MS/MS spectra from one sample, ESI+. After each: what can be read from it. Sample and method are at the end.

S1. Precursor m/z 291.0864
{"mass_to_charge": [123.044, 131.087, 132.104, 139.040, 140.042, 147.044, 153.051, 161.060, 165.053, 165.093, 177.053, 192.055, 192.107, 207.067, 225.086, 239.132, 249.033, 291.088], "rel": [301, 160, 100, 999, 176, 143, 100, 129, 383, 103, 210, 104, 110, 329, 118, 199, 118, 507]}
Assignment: Ion formula C15H15O6+; adduct and structure open. Likely class: Flavonoids. Observed at 2.5 min.
Ranked candidates for C15H14O6 [M+H]+: epicatechin, Oc1cc(O)c2c(c1)OC(c1ccc(O)c(O)c1)C(O)C2 (0.24) | 2-(2,3-dihydroxyphenyl)-3,4-dihydro-2H-chromene-3,5,7-triol, Oc1cc(O)c2c(c1)OC(c1cccc(O)c1O)C(O)C2 (0.05) | Oc1cc(O)c(CC2OC2c2ccc(O)c(O)c2)c(O)c1 (0.04) | something else (0.67)
Peaks: m/z 123.044 C7H7O2+ | m/z 139.040 C7H7O3+ | m/z 147.044 C9H7O2+ | m/z 161.060 C10H9O2+ | m/z 207.067 C11H11O4+ (loss of C4H4O2) | m/z 291.088 C15H15O6+ (precursor)

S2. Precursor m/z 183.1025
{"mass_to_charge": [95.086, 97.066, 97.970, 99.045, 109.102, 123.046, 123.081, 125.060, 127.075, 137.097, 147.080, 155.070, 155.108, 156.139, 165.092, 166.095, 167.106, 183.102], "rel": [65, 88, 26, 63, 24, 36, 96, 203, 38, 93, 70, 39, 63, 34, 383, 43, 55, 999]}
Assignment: Ion formula C10H15O3+; adduct and structure open. Observed at 2.6 min.
Peaks: m/z 95.086 C7H11+ (loss of C3H4O3) | m/z 97.066 C6H9O+ (loss of C4H6O2) | m/z 99.045 C5H7O2+ (loss of C5H8O) | m/z 109.102 C8H13+ (loss of C2H2O3) | m/z 123.081 C8H11O+ (loss of C2H4O2) | m/z 125.060 C7H9O2+ (loss of C3H6O) | m/z 127.075 C7H11O2+ (loss of C3H4O) | m/z 137.097 C9H13O+ (loss of CH2O2) | m/z 147.080 C10H11O+ (loss of 2 H2O) | m/z 155.070 C8H11O3+ (loss of C2H4) | m/z 165.092 C10H13O2+ (loss of H2O) | m/z 183.102 C10H15O3+ (precursor)

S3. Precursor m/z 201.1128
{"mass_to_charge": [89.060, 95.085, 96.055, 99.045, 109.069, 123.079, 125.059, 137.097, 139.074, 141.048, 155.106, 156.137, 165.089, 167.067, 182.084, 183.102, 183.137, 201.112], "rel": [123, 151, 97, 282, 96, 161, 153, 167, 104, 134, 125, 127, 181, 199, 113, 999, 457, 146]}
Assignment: Ion formula C10H17O4+; adduct and structure open. Observed at 2.6 min.
Peaks: m/z 89.060 C4H9O2+ | m/z 95.085 C7H11+ | m/z 99.045 C5H7O2+ | m/z 123.079 C8H11O+ (loss of C2H6O3) | m/z 125.059 C7H9O2+ (loss of C3H8O2) | m/z 137.097 C9H13O+ (loss of CH2O2 + H2O) | m/z 183.102 C10H15O3+ (loss of H2O) | m/z 201.112 C10H17O4+ (precursor)

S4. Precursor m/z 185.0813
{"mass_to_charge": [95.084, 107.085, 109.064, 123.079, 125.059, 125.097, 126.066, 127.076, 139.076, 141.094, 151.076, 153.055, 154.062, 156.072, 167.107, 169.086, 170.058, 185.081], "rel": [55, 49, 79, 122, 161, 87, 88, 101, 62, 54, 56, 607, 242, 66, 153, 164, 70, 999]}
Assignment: Ion formula C9H13O4+; adduct and structure open. Possibly formed in the source. Observed at 2.7 min.
Peaks: m/z 107.085 C8H11+ (loss of CH2O4) | m/z 109.064 C7H9O+ (loss of C2H4O3) | m/z 125.059 C7H9O2+ (loss of C2H4O2) | m/z 127.076 C7H11O2+ (loss of C2H2O2) | m/z 139.076 C8H11O2+ (loss of CH2O2) | m/z 153.055 C8H9O3+ (loss of CH4O) | m/z 154.062 C8H10O3+• | m/z 170.058 C8H10O4+• | m/z 185.081 C9H13O4+ (precursor)

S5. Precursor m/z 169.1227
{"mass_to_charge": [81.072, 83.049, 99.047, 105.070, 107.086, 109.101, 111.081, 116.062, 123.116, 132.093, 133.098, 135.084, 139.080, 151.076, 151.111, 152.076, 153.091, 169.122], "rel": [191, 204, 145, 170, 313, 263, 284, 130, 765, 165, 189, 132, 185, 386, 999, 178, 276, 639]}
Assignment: Ion formula C10H17O2+; adduct and structure open. Observed at 3.1 min.
Ranked candidates for C10H16O2 [M+H]+: jasmolactone, CC=CCCC1CCCC(=O)O1 (0.18) | 3,6-dimethyl-octahydro-1-benzofuran-2-one, CC1CCC2C(C1)OC(=O)C2C (0.10) | UNII-X12NB2ST6R, CCC=CCCC1CCC(=O)O1 (0.05) | something else (0.67)
Peaks: m/z 83.049 C5H7O+ (loss of C5H10O) | m/z 105.070 C8H9+ (loss of C2H8O2) | m/z 107.086 C8H11+ (loss of C2H6O2) | m/z 109.101 C8H13+ (loss of C2H4O2) | m/z 111.081 C7H11O+ (loss of C3H6O) | m/z 123.116 C9H15+ (loss of CH2O2) | m/z 132.093 C10H12+• | m/z 151.111 C10H15O+ (loss of H2O) | m/z 153.091 C9H13O2+ (loss of CH4) | m/z 169.122 C10H17O2+ (precursor)

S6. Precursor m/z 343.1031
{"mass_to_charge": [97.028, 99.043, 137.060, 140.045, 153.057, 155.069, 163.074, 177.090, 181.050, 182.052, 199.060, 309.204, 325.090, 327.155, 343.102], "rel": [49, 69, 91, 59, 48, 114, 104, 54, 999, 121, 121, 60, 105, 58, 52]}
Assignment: Ion formula C15H19O9+; adduct and structure open. Observed at 3.2 min.
Peaks: m/z 97.028 C5H5O2+ | m/z 99.043 C5H7O2+ | m/z 137.060 C8H9O2+ | m/z 155.069 C8H11O3+ | m/z 177.090 C11H13O2+ | m/z 181.050 C9H9O4+ | m/z 199.060 C9H11O5+ | m/z 325.090 C15H17O8+ (loss of H2O) | m/z 343.102 C15H19O9+ (precursor)

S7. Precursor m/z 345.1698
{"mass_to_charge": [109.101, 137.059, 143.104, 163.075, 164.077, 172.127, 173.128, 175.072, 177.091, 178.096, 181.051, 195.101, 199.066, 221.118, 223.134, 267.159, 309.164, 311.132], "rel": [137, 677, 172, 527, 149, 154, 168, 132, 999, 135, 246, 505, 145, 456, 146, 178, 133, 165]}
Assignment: Ion formula C20H25O5+; adduct and structure open. Observed at 3.4 min.
Peaks: m/z 109.101 C8H13+ | m/z 137.059 C8H9O2+ | m/z 163.075 C10H11O2+ | m/z 177.091 C11H13O2+ | m/z 195.101 C11H15O3+ | m/z 221.118 C13H17O3+ | m/z 223.134 C13H19O3+

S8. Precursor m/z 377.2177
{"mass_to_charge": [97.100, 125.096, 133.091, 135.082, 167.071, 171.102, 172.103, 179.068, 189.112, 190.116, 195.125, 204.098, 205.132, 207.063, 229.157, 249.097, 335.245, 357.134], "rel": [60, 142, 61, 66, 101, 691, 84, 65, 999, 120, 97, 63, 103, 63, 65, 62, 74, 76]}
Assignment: Ion formula C18H33O8+; adduct and structure open. Observed at 3.5 min.
Peaks: m/z 125.096 C8H13O+ | m/z 167.071 C9H11O3+ | m/z 171.102 C9H15O3+ | m/z 189.112 C9H17O4+ | m/z 249.097 C10H17O7+

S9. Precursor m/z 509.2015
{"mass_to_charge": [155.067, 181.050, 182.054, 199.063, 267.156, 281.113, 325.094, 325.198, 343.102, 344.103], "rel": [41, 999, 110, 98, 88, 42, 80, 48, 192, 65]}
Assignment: C25H33O11+; most likely C25H32O11 as [M+H]+. No structure assigned. Likely class: Tannins. Observed at 3.6 min.
Peaks: m/z 181.050 C9H9O4+ | m/z 325.094 C15H17O8+ | m/z 343.102 C15H19O9+

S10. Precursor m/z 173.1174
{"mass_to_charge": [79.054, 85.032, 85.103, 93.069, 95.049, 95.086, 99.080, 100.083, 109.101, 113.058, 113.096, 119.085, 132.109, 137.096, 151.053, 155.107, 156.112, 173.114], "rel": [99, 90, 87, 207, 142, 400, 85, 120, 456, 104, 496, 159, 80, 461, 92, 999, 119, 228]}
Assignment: C9H17O3+; most likely C9H16O3 as [M+H]+. No structure assigned. Observed at 3.8 min.
Peaks: m/z 79.054 C6H7+ (loss of C3H10O3) | m/z 93.069 C7H9+ (loss of C2H8O3) | m/z 95.049 C6H7O+ (loss of C3H10O2) | m/z 95.086 C7H11+ (loss of C2H6O3) | m/z 99.080 C6H11O+ (loss of C3H6O2) | m/z 109.101 C8H13+ (loss of CH2O2 + H2O) | m/z 113.096 C7H13O+ (loss of C2H4O2) | m/z 119.085 C9H11+ (loss of 3 H2O) | m/z 137.096 C9H13O+ (loss of 2 H2O) | m/z 155.107 C9H15O2+ (loss of H2O)

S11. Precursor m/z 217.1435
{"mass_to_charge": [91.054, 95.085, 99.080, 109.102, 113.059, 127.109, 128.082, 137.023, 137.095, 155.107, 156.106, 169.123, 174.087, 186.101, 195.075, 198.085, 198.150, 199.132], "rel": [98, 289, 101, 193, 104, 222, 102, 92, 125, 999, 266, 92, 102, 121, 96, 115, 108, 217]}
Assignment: Ion formula C11H21O4+; adduct and structure open. Observed at 4.0 min.
Peaks: m/z 91.054 C7H7+ | m/z 95.085 C7H11+ | m/z 99.080 C6H11O+ | m/z 109.102 C8H13+ | m/z 155.107 C9H15O2+ (loss of C2H6O2) | m/z 169.123 C10H17O2+ (loss of CH4O2) | m/z 199.132 C11H19O3+ (loss of H2O)

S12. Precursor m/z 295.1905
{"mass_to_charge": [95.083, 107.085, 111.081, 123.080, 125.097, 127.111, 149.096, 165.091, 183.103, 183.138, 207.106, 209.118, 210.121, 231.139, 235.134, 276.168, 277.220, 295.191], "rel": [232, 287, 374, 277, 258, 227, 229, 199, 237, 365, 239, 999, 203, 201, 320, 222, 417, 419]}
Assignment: Ion formula C17H27O4+; adduct and structure open. Observed at 4.1 min.
Peaks: m/z 107.085 C8H11+ | m/z 111.081 C7H11O+ | m/z 123.080 C8H11O+ | m/z 125.097 C8H13O+ | m/z 127.111 C8H15O+ | m/z 149.096 C10H13O+ | m/z 165.091 C10H13O2+ | m/z 183.138 C11H19O2+ | m/z 209.118 C12H17O3+ (loss of C5H10O) | m/z 231.139 C15H19O2+ (loss of C2H8O2) | m/z 235.134 C14H19O3+ (loss of C3H8O) | m/z 295.191 C17H27O4+ (precursor)

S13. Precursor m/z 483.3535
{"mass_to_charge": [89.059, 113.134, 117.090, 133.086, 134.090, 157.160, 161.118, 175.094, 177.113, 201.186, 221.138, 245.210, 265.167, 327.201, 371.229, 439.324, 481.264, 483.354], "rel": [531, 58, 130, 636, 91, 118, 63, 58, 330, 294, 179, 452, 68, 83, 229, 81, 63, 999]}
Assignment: C24H51O9+; most likely C24H50O9 as [M+H]+. No structure assigned. Likely class: Organooxygen compounds. Observed at 5.5 min.
Ranked candidates for C24H50O9 [M+H]+: CCCCCCCCOCCOCCOCCOCCOCCOCCOCCOCCO (0.27) | something else (0.73)
Peaks: m/z 89.059 C4H9O2+ | m/z 117.090 C6H13O2+ | m/z 133.086 C6H13O3+ | m/z 161.118 C8H17O3+ | m/z 177.113 C8H17O4+ | m/z 201.186 C12H25O2+ | m/z 221.138 C10H21O5+ | m/z 245.210 C14H29O3+ | m/z 327.201 C14H31O8+ | m/z 371.229 C16H35O9+ | m/z 439.324 C22H47O8+ (loss of C2H4O) | m/z 483.354 C24H51O9+ (precursor)

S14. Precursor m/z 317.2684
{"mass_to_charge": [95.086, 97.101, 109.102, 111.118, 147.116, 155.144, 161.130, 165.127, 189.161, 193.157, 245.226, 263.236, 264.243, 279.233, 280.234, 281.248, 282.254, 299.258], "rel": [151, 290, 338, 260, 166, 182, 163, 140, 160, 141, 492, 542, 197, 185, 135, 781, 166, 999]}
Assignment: C18H37O4+; most likely C18H36O4 as [M+H]+. No structure assigned. Observed at 5.9 min.
Ranked candidates for C18H36O4 [M+H]+: 9,10-Dihydroxystearic acid, CCCCCCCCC(O)C(O)CCCCCCCC(=O)O (0.30) | 11,18-dihydroxyoctadecanoic acid, O=C(O)CCCCCCCCCC(O)CCCCCCCO (0.10) | 9,18-dihydroxyoctadecanoic acid, O=C(O)CCCCCCCC(O)CCCCCCCCCO (0.07) | 10,18-dihydroxyoctadecanoic acid, O=C(O)CCCCCCCCC(O)CCCCCCCCO (0.06) | something else (0.47)
Peaks: m/z 95.086 C7H11+ | m/z 97.101 C7H13+ | m/z 111.118 C8H15+ | m/z 147.116 C11H15+ | m/z 155.144 C10H19O+ | m/z 165.127 C11H17O+ | m/z 245.226 C18H29+ (loss of H8O4) | m/z 263.236 C18H31O+ (loss of 3 H2O) | m/z 281.248 C18H33O2+ (loss of 2 H2O) | m/z 299.258 C18H35O3+ (loss of H2O)

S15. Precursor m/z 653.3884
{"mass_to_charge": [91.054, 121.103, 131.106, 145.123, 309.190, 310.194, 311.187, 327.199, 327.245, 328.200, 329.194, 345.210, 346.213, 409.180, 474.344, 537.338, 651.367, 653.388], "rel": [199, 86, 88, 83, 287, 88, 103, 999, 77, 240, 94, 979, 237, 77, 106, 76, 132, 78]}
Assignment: Ion formula C36H61O6S2+; adduct and structure open. Likely class: Benzene and substituted derivatives. Observed at 6.0 min.
Peaks: m/z 91.054 C7H7+ | m/z 131.106 C7H15O2+ | m/z 145.123 C8H17O2+ | m/z 327.199 C18H31O3S+ | m/z 345.210 C18H33O4S+ | m/z 537.338 C34H49O3S+ | m/z 653.388 C36H61O6S2+ (precursor)

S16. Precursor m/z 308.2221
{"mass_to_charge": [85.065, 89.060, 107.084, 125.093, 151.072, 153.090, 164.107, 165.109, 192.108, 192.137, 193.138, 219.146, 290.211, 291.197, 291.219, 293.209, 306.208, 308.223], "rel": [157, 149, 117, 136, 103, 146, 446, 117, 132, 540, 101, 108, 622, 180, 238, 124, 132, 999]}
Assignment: Ion formula C18H30NO3+; adduct and structure open. Observed at 6.0 min.
Ranked candidates for C18H29NO3 [M+H]+: O=C(O)CC1(CN2CC3(CCCCC3)CC2=O)CCCCC1 (0.18) | something else (0.82)
Peaks: m/z 85.065 C5H9O+ | m/z 164.107 C10H14NO+ | m/z 192.137 C12H18NO+ | m/z 290.211 C18H28NO2+ (loss of H2O) | m/z 291.197 C18H27O3+ (loss of NH3) | m/z 291.219 C18H29NO2+• | m/z 308.223 C18H30NO3+ (precursor)

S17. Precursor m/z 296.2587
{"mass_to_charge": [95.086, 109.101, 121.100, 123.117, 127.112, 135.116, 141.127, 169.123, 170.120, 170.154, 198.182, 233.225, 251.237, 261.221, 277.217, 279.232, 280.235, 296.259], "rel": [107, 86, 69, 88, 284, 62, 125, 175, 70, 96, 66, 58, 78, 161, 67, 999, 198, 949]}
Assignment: Ion formula C18H34NO2+; adduct and structure open. Observed at 6.1 min.
Peaks: m/z 95.086 C7H11+ | m/z 109.101 C8H13+ | m/z 123.117 C9H15+ | m/z 127.112 C8H15O+ | m/z 135.116 C10H15+ | m/z 141.127 C9H17O+ | m/z 169.123 C10H17O2+ | m/z 170.154 C10H20NO+ | m/z 233.225 C17H29+ (loss of CH5NO2) | m/z 251.237 C17H31O+ (loss of CH3NO) | m/z 261.221 C18H29O+ (loss of H2O + NH3) | m/z 279.232 C18H31O2+ (loss of NH3) | m/z 296.259 C18H34NO2+ (precursor)

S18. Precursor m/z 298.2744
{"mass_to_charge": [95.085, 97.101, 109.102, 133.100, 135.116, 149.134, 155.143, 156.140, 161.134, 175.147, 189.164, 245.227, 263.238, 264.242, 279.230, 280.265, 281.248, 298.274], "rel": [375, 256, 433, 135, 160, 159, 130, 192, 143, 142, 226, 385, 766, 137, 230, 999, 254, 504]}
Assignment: Ion formula C18H36NO2+; adduct and structure open. Observed at 6.5 min.
Peaks: m/z 95.085 C7H11+ | m/z 97.101 C7H13+ | m/z 109.102 C8H13+ | m/z 135.116 C10H15+ | m/z 155.143 C10H19O+ | m/z 245.227 C18H29+ (loss of 2 H2O + NH3) | m/z 263.238 C18H31O+ (loss of H2O + NH3) | m/z 280.265 C18H34NO+ (loss of H2O) | m/z 281.248 C18H33O2+ (loss of NH3) | m/z 298.274 C18H36NO2+ (precursor)

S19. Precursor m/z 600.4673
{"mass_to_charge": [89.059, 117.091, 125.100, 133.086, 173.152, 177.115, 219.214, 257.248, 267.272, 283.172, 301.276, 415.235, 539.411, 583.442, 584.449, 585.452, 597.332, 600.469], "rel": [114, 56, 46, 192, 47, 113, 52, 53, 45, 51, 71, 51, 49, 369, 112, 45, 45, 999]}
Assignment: Ion formula C30H66NO10+; adduct and structure open. Likely class: Organooxygen compounds. Observed at 6.9 min.
Peaks: m/z 117.091 C6H13O2+ | m/z 133.086 C6H13O3+ | m/z 177.115 C11H15NO+• | m/z 257.248 C16H33O2+ | m/z 301.276 C21H35N+• | m/z 583.442 C30H63O10+ (loss of NH3) | m/z 600.469 C30H66NO10+ (precursor)

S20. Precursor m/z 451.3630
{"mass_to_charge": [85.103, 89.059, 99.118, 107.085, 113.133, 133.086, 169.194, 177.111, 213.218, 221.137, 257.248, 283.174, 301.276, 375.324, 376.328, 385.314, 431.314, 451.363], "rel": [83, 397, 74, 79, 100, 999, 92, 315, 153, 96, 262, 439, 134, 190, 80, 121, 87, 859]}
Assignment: C24H51O7+; most likely C24H50O7 as [M+H]+. No structure assigned. Likely class: Organooxygen compounds. Observed at 6.9 min.
Ranked candidates for C24H50O7 [M+H]+: Hexaethylene glycol monododecyl ether, CCCCCCCCCCCCOCCOCCOCCOCCOCCOCCO (0.46) | something else (0.54)
Peaks: m/z 107.085 C8H11+ | m/z 113.133 C8H17+ | m/z 257.248 C16H33O2+ | m/z 283.174 C12H27O7+ | m/z 451.363 C24H51O7+ (precursor)

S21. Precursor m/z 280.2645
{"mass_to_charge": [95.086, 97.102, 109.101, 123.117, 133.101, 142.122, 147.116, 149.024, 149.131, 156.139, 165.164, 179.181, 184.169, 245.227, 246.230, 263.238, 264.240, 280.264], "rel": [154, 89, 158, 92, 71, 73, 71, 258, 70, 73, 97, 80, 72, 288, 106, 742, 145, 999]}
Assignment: Ion formula C18H34NO+; adduct and structure open. Observed at 7.1 min.
Peaks: m/z 95.086 C7H11+ | m/z 97.102 C7H13+ | m/z 109.101 C8H13+ | m/z 123.117 C9H15+ | m/z 133.101 C10H13+ | m/z 142.122 C8H16NO+ | m/z 147.116 C11H15+ | m/z 156.139 C9H18NO+ | m/z 165.164 C12H21+ | m/z 184.169 C11H22NO+ (loss of C7H12) | m/z 245.227 C18H29+ (loss of H2O + NH3) | m/z 263.238 C18H31O+ (loss of NH3) | m/z 280.264 C18H34NO+ (precursor)

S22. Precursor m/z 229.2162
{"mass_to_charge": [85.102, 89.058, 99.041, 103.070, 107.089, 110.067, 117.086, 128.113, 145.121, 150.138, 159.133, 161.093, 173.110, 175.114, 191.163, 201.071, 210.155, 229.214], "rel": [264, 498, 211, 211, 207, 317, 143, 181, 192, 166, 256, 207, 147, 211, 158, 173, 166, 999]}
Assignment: No confident match or formula. Observed at 7.3 min.

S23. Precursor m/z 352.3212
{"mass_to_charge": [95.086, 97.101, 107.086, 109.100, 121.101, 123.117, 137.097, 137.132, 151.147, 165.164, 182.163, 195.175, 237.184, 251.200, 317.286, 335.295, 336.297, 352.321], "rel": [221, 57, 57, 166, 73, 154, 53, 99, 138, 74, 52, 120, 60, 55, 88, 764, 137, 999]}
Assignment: Ion formula C22H42NO2+; adduct and structure open. Observed at 7.3 min.
Peaks: m/z 95.086 C7H11+ | m/z 97.101 C7H13+ | m/z 107.086 C8H11+ | m/z 109.100 C8H13+ | m/z 121.101 C9H13+ | m/z 123.117 C9H15+ | m/z 137.097 C9H13O+ | m/z 137.132 C10H17+ | m/z 151.147 C11H19+ | m/z 165.164 C12H21+ | m/z 195.175 C13H23O+ | m/z 237.184 C15H25O2+ | m/z 251.200 C16H27O2+ | m/z 335.295 C22H39O2+ (loss of NH3) | m/z 352.321 C22H42NO2+ (precursor)

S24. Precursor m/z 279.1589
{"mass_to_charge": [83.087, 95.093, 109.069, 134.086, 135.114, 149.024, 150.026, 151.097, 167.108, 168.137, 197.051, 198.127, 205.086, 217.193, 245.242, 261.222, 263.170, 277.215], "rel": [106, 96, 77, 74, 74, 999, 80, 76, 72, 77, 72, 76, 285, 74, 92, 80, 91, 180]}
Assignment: C16H23O4+; most likely C16H22O4 as [M+H]+. No structure assigned. Likely class: Benzene and substituted derivatives. Observed at 7.4 min.
Ranked candidates for C16H22O4 [M+H]+: Dibutyl phthalate, CCCCOC(=O)c1ccccc1C(=O)OCCCC (0.24) | Diisobutyl phthalate, CC(C)COC(=O)c1ccccc1C(=O)OCC(C)C (0.03) | something else (0.73)
Peaks: m/z 149.024 C8H5O3+ | m/z 151.097 C6H15O4+ | m/z 167.108 C10H15O2+ | m/z 205.086 C12H13O3+ (loss of C4H10O)

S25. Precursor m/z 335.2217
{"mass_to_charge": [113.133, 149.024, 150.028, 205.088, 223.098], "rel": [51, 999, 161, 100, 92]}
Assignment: C20H31O4+; most likely C20H30O4 as [M+H]+. No structure assigned. Likely class: Benzene and substituted derivatives. Observed at 7.8 min.
Peaks: m/z 113.133 C8H17+ | m/z 149.024 C8H5O3+

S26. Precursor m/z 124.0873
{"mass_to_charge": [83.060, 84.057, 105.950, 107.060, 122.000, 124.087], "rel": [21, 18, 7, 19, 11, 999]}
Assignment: Ion formula C6H10N3+; adduct and structure open. Observed at 8.9 min.
Peaks: m/z 83.060 C4H7N2+ (loss of C2H3N) | m/z 107.060 C6H7N2+ (loss of NH3) | m/z 124.087 C6H10N3+ (precursor)

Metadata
Listed for the study as a whole: Homo sapiens, environmental samples
Mass spectrometer: maXis
Preparation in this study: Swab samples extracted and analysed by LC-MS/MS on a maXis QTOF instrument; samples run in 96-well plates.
Material: house wall surface
Project: Amazon skin and environmental samples
